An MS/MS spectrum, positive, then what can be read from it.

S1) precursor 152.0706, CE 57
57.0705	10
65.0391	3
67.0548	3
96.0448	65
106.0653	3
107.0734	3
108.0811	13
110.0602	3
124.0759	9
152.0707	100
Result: Ion formula C8H10NO2+; adduct and structure open. Likely class: Pyridines and derivatives. Confidence 1.00. Elutes at 1.3 min.
Peak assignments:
- 65.0391 = C5H5+ (C3H5NO2 lost)
- 67.0548 = C5H7+ (C3H3NO2 lost)
- 96.0448 = C5H6NO+ (C3H4O lost)
- 106.0653 = C7H8N+ (CH2O2 lost)
- 108.0811 = C7H10N+ (CO2 lost)
- 110.0602 = C6H8NO+ (C2H2O lost)
- 124.0759 = C7H10NO+ (CO lost)
- 152.0707 = precursor

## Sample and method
Acquired on: Thermo Q Exactive HF hybrid Orbitrap
Medium: Brain Heart Infusion
Run type: medium control
Material: bacterial growth medium
Sample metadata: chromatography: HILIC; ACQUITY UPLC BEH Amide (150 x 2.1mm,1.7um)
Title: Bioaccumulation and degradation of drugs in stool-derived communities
